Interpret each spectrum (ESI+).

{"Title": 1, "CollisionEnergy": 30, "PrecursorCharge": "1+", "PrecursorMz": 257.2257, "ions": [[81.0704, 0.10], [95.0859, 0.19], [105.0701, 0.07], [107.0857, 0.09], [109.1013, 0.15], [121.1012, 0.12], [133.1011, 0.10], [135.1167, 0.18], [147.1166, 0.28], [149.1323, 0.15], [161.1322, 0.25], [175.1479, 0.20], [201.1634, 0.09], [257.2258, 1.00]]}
Composition C19H29+; not identified further. Likely class: Steroids and steroid derivatives. Retention 20.9 min.
Ranked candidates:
Androstane-3,17-diol, CC12CCC3C(CCC4CC(O)CCC43C)C1CCC2O as [M+H-2H2O]+: 0.17
CC12CCCC1C1CC=C3CC(O)CCC3(C)C1CC2 as [M+H-H2O]+: 0.09
CC12CCCC=C1CCC1C2CCC2(C)C(O)CCC12 as [M+H-H2O]+: 0.09
something else: 0.65
Peaks:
81.0704: C6H9+
95.0859: C7H11+
105.0701: C8H9+
107.0857: C8H11+
109.1013: C8H13+
121.1012: C9H13+
133.1011: C10H13+
135.1167: C10H15+
147.1166: C11H15+
149.1323: C11H17+
161.1322: C12H17+
175.1479: C13H19+
201.1634: C15H21+
257.2258: precursor

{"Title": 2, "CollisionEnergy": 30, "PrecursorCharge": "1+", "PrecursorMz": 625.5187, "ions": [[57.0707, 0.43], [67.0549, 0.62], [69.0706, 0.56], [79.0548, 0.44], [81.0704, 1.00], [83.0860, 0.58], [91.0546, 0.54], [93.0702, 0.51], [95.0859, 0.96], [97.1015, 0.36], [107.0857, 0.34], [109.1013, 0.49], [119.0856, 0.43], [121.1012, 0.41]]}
Composition C41H69O4+; not identified further. Retention 21.0 min.
Peaks:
57.0707: C4H9+
67.0549: C5H7+
69.0706: C5H9+
79.0548: C6H7+
81.0704: C6H9+
83.0860: C6H11+
91.0546: C7H7+
93.0702: C7H9+
95.0859: C7H11+
97.1015: C7H13+
107.0857: C8H11+
109.1013: C8H13+
119.0856: C9H11+
121.1012: C9H13+

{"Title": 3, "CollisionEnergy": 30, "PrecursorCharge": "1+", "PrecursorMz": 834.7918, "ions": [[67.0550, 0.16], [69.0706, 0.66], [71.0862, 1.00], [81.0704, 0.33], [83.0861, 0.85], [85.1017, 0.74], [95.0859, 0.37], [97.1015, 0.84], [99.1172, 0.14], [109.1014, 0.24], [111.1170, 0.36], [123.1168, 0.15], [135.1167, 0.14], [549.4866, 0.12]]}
C53H104NO5+; most likely C53H100O5 as [M+NH4]+. No structure assigned. Retention 21.0 min.
Peaks:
67.0550: C5H7+
69.0706: C5H9+
71.0862: C5H11+
81.0704: C6H9+
83.0861: C6H11+
85.1017: C6H13+
95.0859: C7H11+
97.1015: C7H13+
99.1172: C7H15+
109.1014: C8H13+
111.1170: C8H15+
135.1167: C10H15+

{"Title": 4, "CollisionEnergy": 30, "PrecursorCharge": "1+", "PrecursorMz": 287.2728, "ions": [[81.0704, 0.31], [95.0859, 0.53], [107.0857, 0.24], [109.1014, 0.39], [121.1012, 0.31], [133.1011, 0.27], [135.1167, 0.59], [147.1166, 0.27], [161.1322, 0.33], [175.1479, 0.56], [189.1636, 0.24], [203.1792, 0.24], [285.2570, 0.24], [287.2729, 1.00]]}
Composition C21H35+; not identified further. Retention 21.0 min.
Peaks:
81.0704: C6H9+
95.0859: C7H11+
107.0857: C8H11+
109.1014: C8H13+
121.1012: C9H13+
133.1011: C10H13+
135.1167: C10H15+
147.1166: C11H15+
161.1322: C12H17+
175.1479: C13H19+
189.1636: C14H21+
203.1792: C15H23+
287.2729: precursor

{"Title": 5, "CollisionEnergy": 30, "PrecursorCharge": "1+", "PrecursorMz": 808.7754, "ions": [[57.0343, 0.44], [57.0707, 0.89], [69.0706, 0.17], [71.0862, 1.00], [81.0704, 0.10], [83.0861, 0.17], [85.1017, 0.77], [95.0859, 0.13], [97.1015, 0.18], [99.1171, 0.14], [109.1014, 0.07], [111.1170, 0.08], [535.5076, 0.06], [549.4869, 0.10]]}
C51H102NO5+; most likely C51H98O5 as [M+NH4]+. No structure assigned. Retention 21.0 min.
Peaks:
57.0343: C3H5O+
57.0707: C4H9+
69.0706: C5H9+
71.0862: C5H11+
81.0704: C6H9+
83.0861: C6H11+
85.1017: C6H13+
95.0859: C7H11+
97.1015: C7H13+
99.1171: C7H15+
109.1014: C8H13+
111.1170: C8H15+
535.5076: C35H67O3+

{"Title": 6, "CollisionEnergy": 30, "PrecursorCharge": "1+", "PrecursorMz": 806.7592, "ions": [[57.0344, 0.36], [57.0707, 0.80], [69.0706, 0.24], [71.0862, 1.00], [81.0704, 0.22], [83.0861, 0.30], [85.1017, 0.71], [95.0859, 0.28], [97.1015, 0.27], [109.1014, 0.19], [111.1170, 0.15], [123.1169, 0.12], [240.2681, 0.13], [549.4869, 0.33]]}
C51H100NO5+; most likely C51H96O5 as [M+NH4]+. No structure assigned. Likely class: Glycerolipids. Retention 21.0 min.
Peaks:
57.0344: C3H5O+
57.0707: C4H9+
69.0706: C5H9+
71.0862: C5H11+
81.0704: C6H9+
83.0861: C6H11+
85.1017: C6H13+
95.0859: C7H11+
97.1015: C7H13+
109.1014: C8H13+
111.1170: C8H15+
240.2681: C16H34N+
549.4869: C35H65O4+

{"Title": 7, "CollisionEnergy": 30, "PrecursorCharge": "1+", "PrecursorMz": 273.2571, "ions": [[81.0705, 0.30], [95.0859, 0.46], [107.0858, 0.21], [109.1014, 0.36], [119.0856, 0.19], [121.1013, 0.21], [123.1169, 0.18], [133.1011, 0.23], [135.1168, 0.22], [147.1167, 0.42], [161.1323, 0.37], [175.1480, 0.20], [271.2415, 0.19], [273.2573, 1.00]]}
Composition C20H33+; not identified further. Retention 21.0 min.
Peaks:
81.0705: C6H9+
95.0859: C7H11+
107.0858: C8H11+
109.1014: C8H13+
119.0856: C9H11+
121.1013: C9H13+
133.1011: C10H13+
135.1168: C10H15+
147.1167: C11H15+
161.1323: C12H17+
175.1480: C13H19+
273.2573: precursor

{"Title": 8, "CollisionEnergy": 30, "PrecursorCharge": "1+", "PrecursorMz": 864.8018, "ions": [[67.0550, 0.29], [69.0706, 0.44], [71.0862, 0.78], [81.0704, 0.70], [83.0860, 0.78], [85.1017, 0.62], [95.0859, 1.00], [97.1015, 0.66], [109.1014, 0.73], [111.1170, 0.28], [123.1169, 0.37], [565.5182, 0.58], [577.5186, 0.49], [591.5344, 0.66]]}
[M+NH4]+ of TG 51:1, C54H102O6 (rule-based lipid annotation). Only the total of carbons and double bonds is known. Retention 21.0 min.
Peaks:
67.0550: C5H7+
69.0706: C5H9+
71.0862: C5H11+
81.0704: C6H9+
83.0860: C6H11+
85.1017: C6H13+
95.0859: C7H11+
97.1015: C7H13+
109.1014: C8H13+
111.1170: C8H15+
565.5182: C36H69O4+
577.5186: C37H69O4+
591.5344: C38H71O4+

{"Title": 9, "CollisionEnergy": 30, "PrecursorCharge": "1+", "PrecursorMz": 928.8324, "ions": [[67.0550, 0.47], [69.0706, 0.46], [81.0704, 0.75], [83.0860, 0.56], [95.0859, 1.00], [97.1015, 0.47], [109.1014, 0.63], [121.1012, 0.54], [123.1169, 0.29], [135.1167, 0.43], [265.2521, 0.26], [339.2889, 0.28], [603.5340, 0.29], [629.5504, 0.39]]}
triacylglycerol; TG 56:4; C59H106O6; [M+NH4]+. Retention 21.0 min.
Peaks:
67.0550: C5H7+
69.0706: C5H9+
81.0704: C6H9+
83.0860: C6H11+
95.0859: C7H11+
97.1015: C7H13+
109.1014: C8H13+
121.1012: C9H13+
135.1167: C10H15+
265.2521: C18H33O+
339.2889: C21H39O3+
603.5340: C39H71O4+
629.5504: C41H73O4+

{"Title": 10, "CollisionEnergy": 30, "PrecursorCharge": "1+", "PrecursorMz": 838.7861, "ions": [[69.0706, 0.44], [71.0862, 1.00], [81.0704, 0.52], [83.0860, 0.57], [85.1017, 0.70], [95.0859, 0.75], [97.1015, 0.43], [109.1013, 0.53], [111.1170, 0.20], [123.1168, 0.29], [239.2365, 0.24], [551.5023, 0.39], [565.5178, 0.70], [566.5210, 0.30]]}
[M+NH4]+ of TG 49:0, C52H100O6 (rule-based lipid annotation). Retention 21.0 min.
Peaks:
69.0706: C5H9+
71.0862: C5H11+
81.0704: C6H9+
83.0860: C6H11+
85.1017: C6H13+
95.0859: C7H11+
97.1015: C7H13+
109.1013: C8H13+
111.1170: C8H15+
239.2365: C16H31O+

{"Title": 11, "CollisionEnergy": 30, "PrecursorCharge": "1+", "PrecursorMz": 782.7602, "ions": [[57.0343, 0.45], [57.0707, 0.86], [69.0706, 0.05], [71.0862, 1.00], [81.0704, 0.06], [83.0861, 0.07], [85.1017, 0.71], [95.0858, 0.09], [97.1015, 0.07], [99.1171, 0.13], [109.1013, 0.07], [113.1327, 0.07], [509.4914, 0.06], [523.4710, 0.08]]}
C49H100NO5+; most likely C49H96O5 as [M+NH4]+. No structure assigned. Likely class: Glycerolipids. Retention 21.0 min.
Peaks:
57.0343: C3H5O+
57.0707: C4H9+
69.0706: C5H9+
71.0862: C5H11+
81.0704: C6H9+
83.0861: C6H11+
85.1017: C6H13+
95.0858: C7H11+
97.1015: C7H13+
99.1171: C7H15+
109.1013: C8H13+
113.1327: C8H17+

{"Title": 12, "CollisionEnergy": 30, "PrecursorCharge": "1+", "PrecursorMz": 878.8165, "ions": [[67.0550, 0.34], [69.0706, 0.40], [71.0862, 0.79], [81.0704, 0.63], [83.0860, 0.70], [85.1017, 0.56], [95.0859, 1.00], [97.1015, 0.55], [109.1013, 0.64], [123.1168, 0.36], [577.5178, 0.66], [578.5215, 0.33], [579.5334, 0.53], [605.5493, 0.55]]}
Level 3: TG 52:1 | C55H104O6 | [M+NH4]+. Retention 21.0 min.
Peaks:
67.0550: C5H7+
69.0706: C5H9+
71.0862: C5H11+
81.0704: C6H9+
83.0860: C6H11+
85.1017: C6H13+
95.0859: C7H11+
97.1015: C7H13+
109.1013: C8H13+
605.5493: C39H73O4+

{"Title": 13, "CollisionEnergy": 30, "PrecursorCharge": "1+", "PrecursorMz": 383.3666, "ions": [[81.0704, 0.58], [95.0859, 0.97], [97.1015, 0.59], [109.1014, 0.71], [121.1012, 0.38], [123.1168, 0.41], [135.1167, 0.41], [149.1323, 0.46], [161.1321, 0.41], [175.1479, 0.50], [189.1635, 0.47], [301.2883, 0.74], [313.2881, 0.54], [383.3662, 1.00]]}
Composition C28H47+; not identified further. Retention 21.0 min.
Peaks:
81.0704: C6H9+
95.0859: C7H11+
97.1015: C7H13+
109.1014: C8H13+
121.1012: C9H13+
135.1167: C10H15+
149.1323: C11H17+
161.1321: C12H17+
175.1479: C13H19+
189.1635: C14H21+
383.3662: precursor

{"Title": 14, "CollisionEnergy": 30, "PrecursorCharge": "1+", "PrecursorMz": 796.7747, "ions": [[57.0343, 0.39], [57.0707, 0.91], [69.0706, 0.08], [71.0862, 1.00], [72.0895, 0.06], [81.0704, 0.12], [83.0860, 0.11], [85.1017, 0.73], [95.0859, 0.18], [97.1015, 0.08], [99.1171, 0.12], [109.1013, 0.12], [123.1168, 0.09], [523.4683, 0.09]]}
C50H102NO5+; most likely C50H98O5 as [M+NH4]+. No structure assigned. Retention 21.1 min.
Peaks:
57.0343: C3H5O+
57.0707: C4H9+
69.0706: C5H9+
71.0862: C5H11+
81.0704: C6H9+
83.0860: C6H11+
85.1017: C6H13+
95.0859: C7H11+
97.1015: C7H13+
99.1171: C7H15+
109.1013: C8H13+

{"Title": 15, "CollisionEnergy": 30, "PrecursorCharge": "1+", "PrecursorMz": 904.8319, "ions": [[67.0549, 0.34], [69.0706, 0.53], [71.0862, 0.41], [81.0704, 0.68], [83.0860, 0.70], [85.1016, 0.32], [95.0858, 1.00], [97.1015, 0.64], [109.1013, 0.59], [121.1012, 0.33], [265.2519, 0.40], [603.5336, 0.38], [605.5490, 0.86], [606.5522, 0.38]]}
Level 3: TG 54:2 | C57H106O6 | [M+NH4]+. Retention 21.1 min.
Peaks:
67.0549: C5H7+
69.0706: C5H9+
71.0862: C5H11+
81.0704: C6H9+
83.0860: C6H11+
85.1016: C6H13+
95.0858: C7H11+
97.1015: C7H13+
109.1013: C8H13+
121.1012: C9H13+
603.5336: C39H71O4+

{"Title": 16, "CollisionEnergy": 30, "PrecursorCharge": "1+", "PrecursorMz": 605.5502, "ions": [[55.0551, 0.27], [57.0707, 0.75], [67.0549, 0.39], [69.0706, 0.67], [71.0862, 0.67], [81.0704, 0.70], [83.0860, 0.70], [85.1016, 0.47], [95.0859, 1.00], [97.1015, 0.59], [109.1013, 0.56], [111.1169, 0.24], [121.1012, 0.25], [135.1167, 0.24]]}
C39H73O4+; most likely C39H74O5 as [M+H-H2O]+. No structure assigned. Retention 21.1 min.
Peaks:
55.0551: C4H7+
57.0707: C4H9+
67.0549: C5H7+
69.0706: C5H9+
71.0862: C5H11+
81.0704: C6H9+
83.0860: C6H11+
85.1016: C6H13+
95.0859: C7H11+
97.1015: C7H13+
109.1013: C8H13+
111.1169: C8H15+
121.1012: C9H13+
135.1167: C10H15+

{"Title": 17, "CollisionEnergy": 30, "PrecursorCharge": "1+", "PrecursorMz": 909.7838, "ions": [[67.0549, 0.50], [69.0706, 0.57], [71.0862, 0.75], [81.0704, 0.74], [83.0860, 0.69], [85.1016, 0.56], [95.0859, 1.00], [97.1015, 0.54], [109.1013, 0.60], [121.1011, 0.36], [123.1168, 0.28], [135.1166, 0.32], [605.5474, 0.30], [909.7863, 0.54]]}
C57H106NaO6+; most likely C57H106O6 as [M+Na]+. No structure assigned. Likely class: Glycerolipids. Retention 21.1 min.
Peaks:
67.0549: C5H7+
69.0706: C5H9+
71.0862: C5H11+
81.0704: C6H9+
83.0860: C6H11+
85.1016: C6H13+
95.0859: C7H11+
97.1015: C7H13+
109.1013: C8H13+
121.1011: C9H13+
135.1166: C10H15+
605.5474: C37H74NaO4+
909.7863: precursor

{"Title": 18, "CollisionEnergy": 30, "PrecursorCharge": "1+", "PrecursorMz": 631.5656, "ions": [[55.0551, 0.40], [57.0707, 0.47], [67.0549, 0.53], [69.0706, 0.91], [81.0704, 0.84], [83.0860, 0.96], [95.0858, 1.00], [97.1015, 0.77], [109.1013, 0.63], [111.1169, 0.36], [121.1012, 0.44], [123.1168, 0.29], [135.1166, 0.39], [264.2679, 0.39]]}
Composition C41H75O4+; not identified further. Likely class: Glycerolipids. Retention 21.1 min.
Peaks:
55.0551: C4H7+
57.0707: C4H9+
67.0549: C5H7+
69.0706: C5H9+
81.0704: C6H9+
83.0860: C6H11+
95.0858: C7H11+
97.1015: C7H13+
109.1013: C8H13+
111.1169: C8H15+
121.1012: C9H13+
135.1166: C10H15+

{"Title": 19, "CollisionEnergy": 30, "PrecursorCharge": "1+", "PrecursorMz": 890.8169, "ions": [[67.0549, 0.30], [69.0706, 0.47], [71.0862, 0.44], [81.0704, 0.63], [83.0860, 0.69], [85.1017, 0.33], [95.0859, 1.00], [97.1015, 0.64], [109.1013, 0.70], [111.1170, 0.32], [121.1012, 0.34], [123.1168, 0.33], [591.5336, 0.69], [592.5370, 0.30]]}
Level 3: TG 53:2 | C56H104O6 | [M+NH4]+. Retention 21.1 min.
Peaks:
67.0549: C5H7+
69.0706: C5H9+
71.0862: C5H11+
81.0704: C6H9+
83.0860: C6H11+
85.1017: C6H13+
95.0859: C7H11+
97.1015: C7H13+
109.1013: C8H13+
111.1170: C8H15+
121.1012: C9H13+
591.5336: C38H71O4+

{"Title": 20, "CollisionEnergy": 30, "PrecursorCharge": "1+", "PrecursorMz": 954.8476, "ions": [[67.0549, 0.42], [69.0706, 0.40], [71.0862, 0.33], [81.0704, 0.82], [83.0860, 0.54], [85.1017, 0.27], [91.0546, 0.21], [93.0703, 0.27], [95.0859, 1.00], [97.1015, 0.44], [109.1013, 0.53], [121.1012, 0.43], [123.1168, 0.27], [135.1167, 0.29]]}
C61H112NO6+; most likely C61H108O6 as [M+NH4]+. No structure assigned. Likely class: Glycerolipids. Retention 21.1 min.
Peaks:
67.0549: C5H7+
69.0706: C5H9+
71.0862: C5H11+
81.0704: C6H9+
83.0860: C6H11+
85.1017: C6H13+
91.0546: C7H7+
93.0703: C7H9+
95.0859: C7H11+
97.1015: C7H13+
109.1013: C8H13+
121.1012: C9H13+
135.1167: C10H15+

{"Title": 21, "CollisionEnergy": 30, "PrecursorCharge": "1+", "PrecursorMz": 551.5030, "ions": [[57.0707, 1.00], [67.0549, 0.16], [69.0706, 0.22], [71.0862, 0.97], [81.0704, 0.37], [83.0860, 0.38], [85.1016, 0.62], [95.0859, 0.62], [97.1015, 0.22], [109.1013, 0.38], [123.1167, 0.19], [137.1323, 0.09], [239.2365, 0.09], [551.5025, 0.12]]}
Composition C35H67O4+; not identified further. Likely class: Glycerolipids. Retention 21.1 min.
Peaks:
57.0707: C4H9+
67.0549: C5H7+
69.0706: C5H9+
71.0862: C5H11+
81.0704: C6H9+
83.0860: C6H11+
85.1016: C6H13+
95.0859: C7H11+
97.1015: C7H13+
109.1013: C8H13+
137.1323: C10H17+
239.2365: C16H31O+
551.5025: precursor

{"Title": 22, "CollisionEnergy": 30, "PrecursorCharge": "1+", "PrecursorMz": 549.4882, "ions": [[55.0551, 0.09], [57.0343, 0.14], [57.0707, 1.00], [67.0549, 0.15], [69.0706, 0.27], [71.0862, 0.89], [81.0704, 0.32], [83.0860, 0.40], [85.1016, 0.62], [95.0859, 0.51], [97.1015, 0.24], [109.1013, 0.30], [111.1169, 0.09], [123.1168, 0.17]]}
Composition C35H65O4+; not identified further. Retention 21.1 min.
Peaks:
55.0551: C4H7+
57.0343: C3H5O+
57.0707: C4H9+
67.0549: C5H7+
69.0706: C5H9+
71.0862: C5H11+
81.0704: C6H9+
83.0860: C6H11+
85.1016: C6H13+
95.0859: C7H11+
97.1015: C7H13+
109.1013: C8H13+
111.1169: C8H15+

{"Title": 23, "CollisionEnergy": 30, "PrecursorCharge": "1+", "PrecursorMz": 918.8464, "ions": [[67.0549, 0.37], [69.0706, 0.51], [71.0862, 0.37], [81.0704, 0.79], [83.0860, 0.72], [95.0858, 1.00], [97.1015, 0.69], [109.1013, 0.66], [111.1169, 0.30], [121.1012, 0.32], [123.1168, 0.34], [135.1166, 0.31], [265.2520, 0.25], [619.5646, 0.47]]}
Level 3: TG 55:2 | C58H108O6 | [M+NH4]+. Retention 21.1 min.
Peaks:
67.0549: C5H7+
69.0706: C5H9+
71.0862: C5H11+
81.0704: C6H9+
83.0860: C6H11+
95.0858: C7H11+
97.1015: C7H13+
109.1013: C8H13+
111.1169: C8H15+
121.1012: C9H13+
135.1166: C10H15+

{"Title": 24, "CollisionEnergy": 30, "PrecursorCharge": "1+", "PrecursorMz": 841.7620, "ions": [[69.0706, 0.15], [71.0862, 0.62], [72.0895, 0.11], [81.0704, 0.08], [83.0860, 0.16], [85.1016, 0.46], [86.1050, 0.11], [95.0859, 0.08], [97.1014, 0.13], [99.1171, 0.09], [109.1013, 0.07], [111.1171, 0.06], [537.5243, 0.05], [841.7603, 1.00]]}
Tentative composition C53H102NaO5+. Retention 21.1 min.
Peaks:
69.0706: C5H9+
71.0862: C5H11+
81.0704: C6H9+
83.0860: C6H11+
85.1016: C6H13+
95.0859: C7H11+
97.1014: C7H13+
99.1171: C7H15+
109.1013: C8H13+
111.1171: C8H15+
537.5243: C35H69O3+
841.7603: precursor

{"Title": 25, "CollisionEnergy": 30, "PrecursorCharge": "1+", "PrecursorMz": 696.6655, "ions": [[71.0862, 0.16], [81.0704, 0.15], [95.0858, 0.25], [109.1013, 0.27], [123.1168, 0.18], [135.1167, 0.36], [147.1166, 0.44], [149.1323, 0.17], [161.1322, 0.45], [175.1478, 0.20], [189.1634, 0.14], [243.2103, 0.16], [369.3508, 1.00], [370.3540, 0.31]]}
Lipid: CE 20:1 (C47H82O2, [M+NH4]+). Retention 21.1 min.
Peaks:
71.0862: C5H11+
81.0704: C6H9+
95.0858: C7H11+
109.1013: C8H13+
135.1167: C10H15+
147.1166: C11H15+
149.1323: C11H17+
161.1322: C12H17+
175.1478: C13H19+
189.1634: C14H21+
243.2103: C18H27+

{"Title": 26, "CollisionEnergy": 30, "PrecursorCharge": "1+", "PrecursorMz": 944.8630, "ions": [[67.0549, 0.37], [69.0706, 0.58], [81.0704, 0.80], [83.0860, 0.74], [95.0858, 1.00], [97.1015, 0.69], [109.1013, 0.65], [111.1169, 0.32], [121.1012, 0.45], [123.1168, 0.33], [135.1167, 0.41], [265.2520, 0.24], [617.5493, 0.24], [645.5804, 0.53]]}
Lipid: TG 57:3 (C60H110O6, [M+NH4]+). Only the total of carbons and double bonds is known. Retention 21.1 min.
Peaks:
67.0549: C5H7+
69.0706: C5H9+
81.0704: C6H9+
83.0860: C6H11+
95.0858: C7H11+
97.1015: C7H13+
109.1013: C8H13+
111.1169: C8H15+
121.1012: C9H13+
135.1167: C10H15+
617.5493: C40H73O4+
645.5804: C42H77O4+

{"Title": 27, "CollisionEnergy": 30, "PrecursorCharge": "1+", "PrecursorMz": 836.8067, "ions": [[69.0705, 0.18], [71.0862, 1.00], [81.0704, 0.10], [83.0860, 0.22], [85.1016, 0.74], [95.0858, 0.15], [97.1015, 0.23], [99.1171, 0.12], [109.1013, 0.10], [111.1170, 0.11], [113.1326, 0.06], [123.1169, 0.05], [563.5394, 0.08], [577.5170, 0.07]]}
C53H106NO5+; most likely C53H102O5 as [M+NH4]+. No structure assigned. Likely class: Glycerolipids. Retention 21.2 min.
Peaks:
69.0705: C5H9+
71.0862: C5H11+
81.0704: C6H9+
83.0860: C6H11+
85.1016: C6H13+
95.0858: C7H11+
97.1015: C7H13+
99.1171: C7H15+
109.1013: C8H13+
111.1170: C8H15+
113.1326: C8H17+
563.5394: C37H71O3+

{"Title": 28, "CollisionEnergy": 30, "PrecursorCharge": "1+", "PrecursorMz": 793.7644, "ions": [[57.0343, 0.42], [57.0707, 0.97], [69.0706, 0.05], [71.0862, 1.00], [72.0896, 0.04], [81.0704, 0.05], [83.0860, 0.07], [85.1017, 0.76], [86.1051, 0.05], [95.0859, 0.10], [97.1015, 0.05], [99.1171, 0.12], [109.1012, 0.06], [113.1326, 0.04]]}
C51H101O5+; most likely C51H100O5 as [M+H]+. No structure assigned. Retention 21.2 min.
Peaks:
57.0343: C3H5O+
57.0707: C4H9+
69.0706: C5H9+
71.0862: C5H11+
81.0704: C6H9+
83.0860: C6H11+
85.1017: C6H13+
95.0859: C7H11+
97.1015: C7H13+
99.1171: C7H15+
109.1012: C8H13+
113.1326: C8H17+

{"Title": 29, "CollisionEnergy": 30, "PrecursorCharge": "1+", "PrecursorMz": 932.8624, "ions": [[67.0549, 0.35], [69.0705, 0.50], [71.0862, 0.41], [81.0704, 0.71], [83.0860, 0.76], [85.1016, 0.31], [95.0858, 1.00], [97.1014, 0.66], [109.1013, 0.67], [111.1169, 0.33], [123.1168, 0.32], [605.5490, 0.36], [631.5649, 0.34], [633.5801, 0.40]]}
[M+NH4]+ of TG 56:2, C59H110O6 (rule-based lipid annotation). Retention 21.2 min.
Peaks:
67.0549: C5H7+
69.0705: C5H9+
71.0862: C5H11+
81.0704: C6H9+
83.0860: C6H11+
85.1016: C6H13+
95.0858: C7H11+
97.1014: C7H13+
109.1013: C8H13+
111.1169: C8H15+
631.5649: C41H75O4+

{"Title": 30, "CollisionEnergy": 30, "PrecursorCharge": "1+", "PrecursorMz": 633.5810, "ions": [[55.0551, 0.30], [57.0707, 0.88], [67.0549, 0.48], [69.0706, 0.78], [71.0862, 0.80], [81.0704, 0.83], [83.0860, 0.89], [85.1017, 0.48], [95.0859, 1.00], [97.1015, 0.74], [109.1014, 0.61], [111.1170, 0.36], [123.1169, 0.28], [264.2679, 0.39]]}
Composition C41H77O4+; not identified further. Possibly an in-source product of scan 29. Retention 21.2 min.
Peaks:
55.0551: C4H7+
57.0707: C4H9+
67.0549: C5H7+
69.0706: C5H9+
71.0862: C5H11+
81.0704: C6H9+
83.0860: C6H11+
85.1017: C6H13+
95.0859: C7H11+
97.1015: C7H13+
109.1014: C8H13+
111.1170: C8H15+

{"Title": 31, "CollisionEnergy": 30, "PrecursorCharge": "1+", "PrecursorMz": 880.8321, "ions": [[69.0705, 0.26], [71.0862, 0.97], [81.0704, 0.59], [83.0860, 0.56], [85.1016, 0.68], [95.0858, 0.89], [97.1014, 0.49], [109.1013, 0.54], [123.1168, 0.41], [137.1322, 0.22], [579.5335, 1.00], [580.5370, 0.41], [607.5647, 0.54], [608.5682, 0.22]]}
Level 3: TG 52:0 | C55H106O6 | [M+NH4]+. Retention 21.2 min.
Peaks:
69.0705: C5H9+
71.0862: C5H11+
81.0704: C6H9+
83.0860: C6H11+
85.1016: C6H13+
95.0858: C7H11+
97.1014: C7H13+
109.1013: C8H13+
137.1322: C10H17+

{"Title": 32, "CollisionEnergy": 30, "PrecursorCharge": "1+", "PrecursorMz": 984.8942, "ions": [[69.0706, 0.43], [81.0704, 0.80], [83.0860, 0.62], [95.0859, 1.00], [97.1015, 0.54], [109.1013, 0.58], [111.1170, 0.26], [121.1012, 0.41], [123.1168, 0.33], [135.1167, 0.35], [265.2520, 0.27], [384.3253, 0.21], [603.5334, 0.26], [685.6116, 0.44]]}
Lipid: TG 60:4 (C63H114O6, [M+NH4]+). Retention 21.2 min.
Peaks:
69.0706: C5H9+
81.0704: C6H9+
83.0860: C6H11+
95.0859: C7H11+
97.1015: C7H13+
109.1013: C8H13+
111.1170: C8H15+
121.1012: C9H13+
135.1167: C10H15+

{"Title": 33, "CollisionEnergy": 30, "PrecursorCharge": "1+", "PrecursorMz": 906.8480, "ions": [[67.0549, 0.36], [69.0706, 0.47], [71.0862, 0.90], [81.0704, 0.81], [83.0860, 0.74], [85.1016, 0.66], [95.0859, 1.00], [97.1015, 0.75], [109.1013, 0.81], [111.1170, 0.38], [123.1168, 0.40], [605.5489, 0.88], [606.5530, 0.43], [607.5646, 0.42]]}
triacylglycerol; TG 54:1; C57H108O6; [M+NH4]+. Retention 21.2 min.
Peaks:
67.0549: C5H7+
69.0706: C5H9+
71.0862: C5H11+
81.0704: C6H9+
83.0860: C6H11+
85.1016: C6H13+
95.0859: C7H11+
97.1015: C7H13+
109.1013: C8H13+
111.1170: C8H15+

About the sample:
Source: Cricetulus griseus
Instrument: Thermo Q Exactive Orbitrap
Extract: acidified chloroform/methanol (1:2)
Material: Golgi membrane from CHO cells
Sample: chromatography: Reversed phase; ACQUITY BEH C8 column (2.1 × 100 mm, 1.7 µm); Golgi membrane sample
Data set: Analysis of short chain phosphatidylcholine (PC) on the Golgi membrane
